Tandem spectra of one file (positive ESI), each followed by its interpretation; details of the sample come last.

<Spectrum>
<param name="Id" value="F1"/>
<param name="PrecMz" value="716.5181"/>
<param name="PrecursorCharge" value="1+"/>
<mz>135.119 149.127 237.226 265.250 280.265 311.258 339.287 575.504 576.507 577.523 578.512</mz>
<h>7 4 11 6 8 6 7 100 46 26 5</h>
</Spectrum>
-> C39H75NO8P+; most likely C39H74NO8P as [M+H]+. No structure assigned. Class: Glycerophospholipids. Confidence 0.92. Retention 18.9 min.
Peaks: 577.523 C37H69O4+; 575.504 C37H67O4+; 339.287 C21H39O3+; 311.258 C19H35O3+; 280.265 C18H34NO+; 265.250 C18H33O+; 135.119 C10H15+

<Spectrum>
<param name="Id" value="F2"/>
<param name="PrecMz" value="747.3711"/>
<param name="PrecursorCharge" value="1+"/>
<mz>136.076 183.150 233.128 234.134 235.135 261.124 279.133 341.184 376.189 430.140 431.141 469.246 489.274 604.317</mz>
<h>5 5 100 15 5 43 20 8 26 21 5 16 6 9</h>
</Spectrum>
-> C39H51N6O9+; most likely C39H50N6O9 as [M+H]+. No structure assigned. Class: Polypeptides. Confidence 0.92. Retention 9.8 min.
Peaks: 261.124 C14H17N2O3+; 233.128 C13H17N2O2+; 183.150 C10H19N2O+; 136.076 C8H10NO+

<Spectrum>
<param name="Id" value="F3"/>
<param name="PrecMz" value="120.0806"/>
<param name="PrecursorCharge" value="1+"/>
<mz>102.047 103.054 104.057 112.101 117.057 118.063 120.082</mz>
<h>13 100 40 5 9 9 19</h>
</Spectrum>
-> The ion is C8H10N+. Confidence 1.00. Retention 7.6 min.
Peaks: 120.082 precursor; 103.054 C8H7+

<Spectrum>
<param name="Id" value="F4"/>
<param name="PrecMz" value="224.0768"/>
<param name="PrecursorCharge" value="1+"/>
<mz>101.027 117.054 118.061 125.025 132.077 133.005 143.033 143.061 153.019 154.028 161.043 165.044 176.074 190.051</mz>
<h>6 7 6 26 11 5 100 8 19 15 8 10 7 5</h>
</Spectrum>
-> The ion is C7H14NO7+. Confidence 0.91. Retention 17.3 min.
Peaks: 161.043 C6H9O5+; 153.019 C7H5O4+; 143.033 C6H7O4+; 125.025 C6H5O3+; 117.054 C5H9O3+

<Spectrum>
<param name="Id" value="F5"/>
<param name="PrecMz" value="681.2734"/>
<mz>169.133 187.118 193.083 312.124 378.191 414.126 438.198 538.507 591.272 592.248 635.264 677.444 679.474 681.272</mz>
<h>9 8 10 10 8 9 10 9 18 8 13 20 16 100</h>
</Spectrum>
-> No annotation. Retention 10.9 min.

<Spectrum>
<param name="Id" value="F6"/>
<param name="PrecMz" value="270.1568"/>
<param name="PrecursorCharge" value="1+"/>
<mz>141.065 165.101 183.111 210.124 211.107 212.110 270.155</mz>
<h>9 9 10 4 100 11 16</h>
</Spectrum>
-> C11H20N5O3+; most likely C11H19N5O3 as [M+H]+. No structure assigned. Class: Carboxylic acids and derivatives. Confidence 0.96. Retention 2.9 min.
Possible structures for C11H19N5O3 [M+H]+ (probability): N=C(N)NCCCC1NC(=O)C2CC(O)CN2C1=O (in silico), p=15%; NC(N)=NCCCC1NC2CCC(C(=O)O)N2C1=O (in silico), p=3%; other, p=82%
Peaks: 270.155 precursor; 211.107 C10H15N2O3+; 210.124 C10H16N3O2+; 165.101 C9H13N2O+; 141.065 C6H9N2O2+

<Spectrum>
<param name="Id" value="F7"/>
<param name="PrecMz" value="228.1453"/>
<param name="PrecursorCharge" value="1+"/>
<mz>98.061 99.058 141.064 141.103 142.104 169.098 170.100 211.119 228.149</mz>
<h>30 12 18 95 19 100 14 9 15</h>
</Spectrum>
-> C9H18N5O2+; most likely C9H17N5O2 as [M+H]+. No structure assigned. Class: Carboxylic acids and derivatives. Confidence 0.98. Retention 2.1 min.
Possible structures for C9H17N5O2 [M+H]+ (probability): CC1NC(=O)C(CCCNC(=N)N)NC1=O (in silico), p=15%; other, p=85%
Peaks: 211.119 C9H15N4O2+; 169.098 C8H13N2O2+; 141.103 C7H13N2O+; 98.061 C5H8NO+

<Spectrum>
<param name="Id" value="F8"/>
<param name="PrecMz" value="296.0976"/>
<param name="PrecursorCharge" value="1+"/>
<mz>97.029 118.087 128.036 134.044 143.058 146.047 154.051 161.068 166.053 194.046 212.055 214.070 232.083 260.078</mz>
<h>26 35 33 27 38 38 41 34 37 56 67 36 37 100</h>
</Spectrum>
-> C10H18NO9+; most likely C10H17NO9 as [M+H]+. No structure assigned. Class: Carboxylic acids and derivatives. Confidence 0.97. Retention 1.9 min.
Possible structures for C10H17NO9 [M+H]+ (probability): O=C(O)CC(NCC(=O)C(O)C(O)C(O)CO)C(=O)O, p=18%; other, p=82%
Peaks: 260.078 C10H14NO7+; 232.083 C9H14NO6+; 214.070 C9H12NO5+; 212.055 C9H10NO5+; 194.046 C9H8NO4+; 154.051 C7H8NO3+; 146.047 C5H8NO4+; 134.044 C4H8NO4+; 128.036 C5H6NO3+; 118.087 C5H12NO2+; 97.029 C5H5O2+

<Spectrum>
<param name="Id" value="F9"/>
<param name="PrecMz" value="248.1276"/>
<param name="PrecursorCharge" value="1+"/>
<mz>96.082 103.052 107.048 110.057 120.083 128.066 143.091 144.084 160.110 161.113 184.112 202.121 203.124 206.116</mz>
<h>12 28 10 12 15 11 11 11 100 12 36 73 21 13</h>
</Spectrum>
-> C14H18NO3+; most likely C14H17NO3 as [M+H]+. No structure assigned. Class: Carboxylic acids and derivatives. Confidence 0.93. Retention 11.2 min.
Possible structures for C14H17NO3 [M+H]+ (probability): 2-(4-oxopent-2-en-2-ylamino)-3-phenylpropanoic acid, CC(=O)C=C(C)NC(Cc1ccccc1)C(=O)O, p=45%; other, p=55%
Peaks: 206.116 C12H16NO2+; 202.121 C13H16NO+; 184.112 C13H14N+; 160.110 C11H14N+; 107.048 C7H7O+; 96.082 C6H10N+

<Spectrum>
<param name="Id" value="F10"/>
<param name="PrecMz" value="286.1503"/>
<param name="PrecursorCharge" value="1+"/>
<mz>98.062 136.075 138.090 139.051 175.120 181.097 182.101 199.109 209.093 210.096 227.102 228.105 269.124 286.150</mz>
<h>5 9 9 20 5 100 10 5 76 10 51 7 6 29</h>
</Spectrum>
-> C11H20N5O4+; most likely C11H19N5O4 as [M+H]+. No structure assigned. Class: Carboxylic acids and derivatives. Confidence 0.94. Retention 2.2 min.
Possible structures for C11H19N5O4 [M+H]+ (probability): cyclo(L-arginyl-glutamyl), N=C(N)NCCCC1NC(=O)C(CCC(=O)O)NC1=O, p=50%; NC(N)=NCCCC(NC(=O)C1CCC(=O)N1)C(=O)O, p=3%; other, p=47%
Peaks: 286.150 precursor; 269.124 C11H17N4O4+; 227.102 C10H15N2O4+; 209.093 C10H13N2O3+; 199.109 C9H15N2O3+; 181.097 C9H13N2O2+; 175.120 C6H15N4O2+; 139.051 C6H7N2O2+; 136.075 C8H10NO+; 98.062 C5H8NO+

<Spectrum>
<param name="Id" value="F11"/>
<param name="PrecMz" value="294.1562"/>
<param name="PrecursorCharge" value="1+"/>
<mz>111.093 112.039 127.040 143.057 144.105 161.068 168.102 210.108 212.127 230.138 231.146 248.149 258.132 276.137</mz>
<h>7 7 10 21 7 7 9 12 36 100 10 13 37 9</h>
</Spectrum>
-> C12H24NO7+; most likely C12H23NO7 as [M+H]+. No structure assigned. Class: Carboxylic acids and derivatives. Confidence 0.95. Retention 6.4 min.
Possible structures for C12H23NO7 [M+H]+ (probability): CC(C)CC(NC(C=O)C(O)C(O)C(O)CO)C(=O)O, p=6%; CC(C)CC(NCC(=O)C(O)C(O)C(O)CO)C(=O)O, p=5%; other, p=89%
Peaks: 258.132 C12H20NO5+; 248.149 C11H22NO5+; 230.138 C11H20NO4+; 212.127 C11H18NO3+; 168.102 C9H14NO2+; 127.040 C6H7O3+; 112.039 C5H6NO2+

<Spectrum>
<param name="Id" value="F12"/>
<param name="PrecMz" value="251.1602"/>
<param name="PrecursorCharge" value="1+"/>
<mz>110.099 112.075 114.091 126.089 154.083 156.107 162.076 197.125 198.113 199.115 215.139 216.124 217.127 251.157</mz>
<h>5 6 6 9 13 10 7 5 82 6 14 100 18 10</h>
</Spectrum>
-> C10H23N2O5+; most likely C10H22N2O5 as [M+H]+. No structure assigned. Confidence 0.93. Retention 1.1 min.
Possible structures for C10H22N2O5 [M+H]+ (probability): NCCCCNCC(=O)C(O)C(O)C(O)CO (in silico), p=10%; NCCCCNCC1(O)OCC(O)C(O)C1O (in silico), p=6%; NCCCCNC(C=O)C(O)C(O)C(O)CO (in silico), p=4%; other, p=80%
Peaks: 216.124 C10H18NO4+; 215.139 C10H19N2O3+; 198.113 C10H16NO3+; 162.076 C6H12NO4+; 114.091 C6H12NO+; 112.075 C6H10NO+

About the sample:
Source given for the study: Colostethus panamansis
Acquired on: maXis
Sample metadata: extract: ethyl acetate; setting: dorsal skin; medium: R2A broth
Title: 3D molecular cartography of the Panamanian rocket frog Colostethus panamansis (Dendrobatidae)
Tags: Colostethus panamansis, 3D molecular cartography, skin-associated bacteria
Repository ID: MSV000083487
